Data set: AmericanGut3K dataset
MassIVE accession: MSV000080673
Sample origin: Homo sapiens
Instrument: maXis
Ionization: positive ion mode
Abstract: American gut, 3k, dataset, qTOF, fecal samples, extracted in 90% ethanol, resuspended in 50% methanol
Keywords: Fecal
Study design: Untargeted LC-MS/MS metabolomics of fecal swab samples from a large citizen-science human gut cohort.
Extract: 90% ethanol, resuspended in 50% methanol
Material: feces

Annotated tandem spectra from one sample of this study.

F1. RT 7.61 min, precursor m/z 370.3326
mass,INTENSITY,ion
83.085,5,C6H11+
85.100,9,C6H13+
86.095,57,C5H12N+
95.084,11,
97.101,5,C7H13+
107.079,4,
109.098,6,
118.087,4,
132.101,100,C6H14NO2+
133.110,4,
135.116,5,C10H15+
147.116,16,C11H15+
149.129,5,
161.130,13,
163.148,8,C12H19+
165.164,5,C12H21+
175.148,5,C13H19+
205.194,6,
215.180,4,
235.234,4,
325.330,7,
370.332,31,C22H44NO3+ precursor
Best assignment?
The ion is C22H44NO3+. Confidence 0.97.

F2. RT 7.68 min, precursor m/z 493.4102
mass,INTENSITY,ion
85.101,15,C6H13+
89.059,94,
99.115,7,
117.091,7,C6H13O2+
127.147,6,C9H19+
133.086,90,
177.112,50,
178.116,7,
195.123,7,C8H19O5+
211.242,7,C15H31+
221.139,9,
239.151,9,
255.267,8,C17H35O+
283.175,68,C12H27O7+
283.263,66,
284.176,11,
284.264,10,
299.294,16,C19H39O2+
343.320,8,C21H43O3+
449.381,5,
477.379,12,C26H53O7+ (CH4 lost)
493.409,100,C27H57O7+ precursor
Identity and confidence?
Likely formula C27H56O7 ([M+H]+, ion C27H57O7+). Likely class: Organooxygen compounds. Confidence 0.93.
Ranked candidates for C27H56O7 [M+H]+: CCCCCCCCCCCCCCCOCCOCCOCCOCCOCCOCCO: 0.45; not listed: 0.55

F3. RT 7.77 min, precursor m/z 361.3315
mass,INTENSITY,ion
83.083,7,
85.100,7,C6H13+
89.059,77,
97.099,5,
113.133,8,
119.086,15,C9H11+
133.085,23,
134.090,7,
141.165,8,
149.108,31,
150.116,9,
151.096,100,C6H15O4+
152.098,7,
211.238,7,
267.262,14,
285.279,6,
341.305,12,
341.352,7,
342.302,12,
345.328,51,
359.371,11,
361.329,31,C21H45O4+ precursor
What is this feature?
Likely formula C21H44O4 ([M+H]+, ion C21H45O4+). Likely class: Organooxygen compounds. Confidence 0.92.
Ranked candidates for C21H44O4 [M+H]+: 2-[2-(2-pentadecoxyethoxy)ethoxy]ethanol, CCCCCCCCCCCCCCCOCCOCCOCCO: 0.49; 1-[2-[2-(2-pentoxyethoxy)ethoxy]ethoxy]decane, CCCCCCCCCCOCCOCCOCCOCCCCC: 0.04; 1-[2-[2-(2-heptoxyethoxy)ethoxy]ethoxy]octane, CCCCCCCCOCCOCCOCCOCCCCCCC: 0.03; not listed: 0.44

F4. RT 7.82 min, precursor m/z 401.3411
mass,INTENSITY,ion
114.056,4,
119.084,7,
121.098,5,
131.071,5,
150.136,4,
163.110,5,
173.131,4,C13H17+
185.122,4,
213.160,5,
225.164,5,
233.244,5,
240.182,4,
240.272,5,
275.235,5,C19H31O+
276.242,5,
287.042,5,
355.295,4,
365.317,9,
383.330,100,C27H43O+ (H2O lost)
384.336,22,
399.333,5,
401.341,72,C27H45O2+ precursor
Identity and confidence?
Likely formula C27H44O2 ([M+H]+, ion C27H45O2+). Likely class: Steroids and steroid derivatives. Confidence 0.98.
Ranked candidates for C27H44O2 [M+H]+: alfacalcidol, C=C1C(=CC=C2CCCC3(C)C2CCC3C(C)CCCC(C)C)CC(O)CC1O: 0.34; 7-Dehydrocholesterol 5,6-oxide, CC(C)CCCC(C)C1CCC2C3=CC4OC45CC(O)CCC5(C)C3CCC21C: 0.10; cholesta-5,7-dien-3beta,24S-diol, CC(C)C(O)CCC(C)C1CCC2C3=CC=C4CC(O)CCC4(C)C3CCC21C: 0.09; not listed: 0.47

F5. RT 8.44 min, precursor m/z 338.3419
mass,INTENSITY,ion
81.070,2,C6H9+
83.085,5,C6H11+
86.060,2,C4H8NO+
95.084,2,C7H11+
97.101,5,C7H13+
100.075,2,C5H10NO+
109.100,4,C8H13+
111.081,3,C7H11O+
111.116,3,C8H15+
114.092,4,C6H12NO+
121.100,2,C9H13+
128.107,2,C7H14NO+
135.116,3,C10H15+
139.111,3,C9H15O+
142.121,3,
149.132,2,C11H17+
212.201,2,C13H26NO+
303.305,6,
321.315,16,C22H41O+ (NH3 lost)
322.319,4,
336.272,3,
338.342,100,C22H44NO+ precursor
Identity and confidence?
Likely formula C22H43NO ([M+H]+, ion C22H44NO+). Likely class: Fatty Acyls. Confidence 0.97.

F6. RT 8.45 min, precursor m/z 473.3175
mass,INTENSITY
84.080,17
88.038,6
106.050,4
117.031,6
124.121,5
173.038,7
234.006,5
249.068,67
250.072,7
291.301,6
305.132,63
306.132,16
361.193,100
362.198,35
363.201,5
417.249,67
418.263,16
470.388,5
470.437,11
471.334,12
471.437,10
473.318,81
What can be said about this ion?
Unknown.

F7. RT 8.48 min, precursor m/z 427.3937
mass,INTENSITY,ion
85.029,10,
95.086,6,
109.102,5,
121.101,6,C9H13+
123.118,8,
125.131,4,
135.115,7,
137.130,7,
147.116,6,C11H15+
161.139,6,
163.147,4,
179.178,12,C13H23+
191.179,22,C14H23+
203.182,4,
217.194,15,C16H25+
235.206,10,C16H27O+
263.237,8,
303.273,6,
317.277,5,
409.381,72,C30H49+ (H2O lost)
410.387,12,
427.394,100,C30H51O+ precursor
Identity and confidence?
The ion is C30H51O+. Likely class: Prenol lipids. Confidence 1.00.
Ranked candidates for C30H50O [M+H]+: obtusifoliol, C=C(CCC(C)C1CCC2(C)C3=C(CCC12C)C1(C)CCC(O)C(C)C1CC3)C(C)C: 0.21; CC(=CCCC(C)C1CCC2(C)C3=C(CCC12C)C1(C)CCCC(C)(C)C1CC3)CO: 0.06; lanosterol, CC(C)=CCCC(C)C1CCC2(C)C3=C(CCC12C)C1(C)CCC(O)C(C)(C)C1CC3: 0.05; Butyrospermol, CC(C)=CCCC(C)C1CCC2(C)C3=CCC4C(C)(C)C(O)CCC4(C)C3CCC12C: 0.05; Parkeol, CC(C)=CCCC(C)C1CCC2(C)C3CCC4C(C)(CCC(O)C4(C)C)C3=CCC12C: 0.03; not listed: 0.60

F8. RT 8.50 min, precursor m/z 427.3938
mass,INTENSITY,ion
81.070,5,C6H9+
85.028,8,
95.083,5,
97.101,5,C7H13+
109.100,5,C8H13+
123.118,11,
135.118,7,
137.132,16,C10H17+
149.134,9,
163.147,8,C12H19+
179.180,12,C13H23+
189.163,5,C14H21+
191.179,38,C14H23+
205.190,6,
217.195,18,C16H25+
235.206,9,
263.237,12,C18H31O+
277.254,6,
303.264,5,
409.382,93,C30H49+ (H2O lost)
410.384,26,
427.394,100,C30H51O+ precursor
What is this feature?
Likely formula C30H50O ([M+H]+, ion C30H51O+). Confidence 0.93.

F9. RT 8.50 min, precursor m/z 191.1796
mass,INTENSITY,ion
93.070,6,C7H9+ (C7H14 lost)
95.087,11,
121.101,14,C9H13+ (C5H10 lost)
123.083,2,
123.117,3,C9H15+ (C5H8 lost)
125.071,2,
135.116,13,C10H15+ (C4H8 lost)
145.101,3,
149.130,4,
191.180,100,C14H23+ precursor
Annotation?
The ion is C14H23+. Confidence 0.92.

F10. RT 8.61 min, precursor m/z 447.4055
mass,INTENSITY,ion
85.102,11,C6H13+
89.059,59,
90.061,6,
95.085,5,C7H11+
99.118,6,
107.066,8,
117.092,6,
123.079,4,C8H11O+
133.085,33,
141.163,8,C10H21+
151.097,8,C6H15O4+
155.179,4,C11H23+
165.084,8,
171.070,4,
177.111,9,
195.123,55,C8H19O5+
253.300,4,
341.344,11,
403.393,3,
445.243,13,
445.411,7,
447.403,100,C26H55O5+ precursor
Identity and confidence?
Likely formula C26H54O5 ([M+H]+, ion C26H55O5+). Confidence 0.91.
Ranked candidates for C26H54O5 [M+H]+: 2-[2-[2-(2-octadecoxyethoxy)ethoxy]ethoxy]ethanol, CCCCCCCCCCCCCCCCCCOCCOCCOCCOCCO: 0.49; not listed: 0.51

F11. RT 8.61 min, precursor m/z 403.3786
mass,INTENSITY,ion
83.087,7,
89.060,50,
90.060,7,
95.090,7,
97.100,18,C7H13+
98.983,10,
99.115,10,
123.091,24,
133.086,50,
142.079,7,
143.125,7,
151.069,7,
151.096,100,C6H15O4+
152.101,13,
165.074,7,
169.200,8,
175.148,9,C13H19+
189.172,8,
356.246,7,
383.350,8,
385.337,10,
403.384,37,
Best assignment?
Likely formula C24H50O4 ([M+H]+, ion C24H51O4+). Likely class: Organooxygen compounds. Confidence 0.91.
Ranked candidates for C24H50O4 [M+H]+: 2-[2-(2-octadecoxyethoxy)ethoxy]ethanol, CCCCCCCCCCCCCCCCCCOCCOCCOCCO: 0.43; 1-[2-[2-(2-nonoxyethoxy)ethoxy]ethoxy]nonane, CCCCCCCCCOCCOCCOCCOCCCCCCCCC: 0.03; not listed: 0.54

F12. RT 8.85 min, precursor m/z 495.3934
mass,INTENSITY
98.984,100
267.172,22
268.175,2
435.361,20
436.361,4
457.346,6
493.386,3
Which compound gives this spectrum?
Unknown.
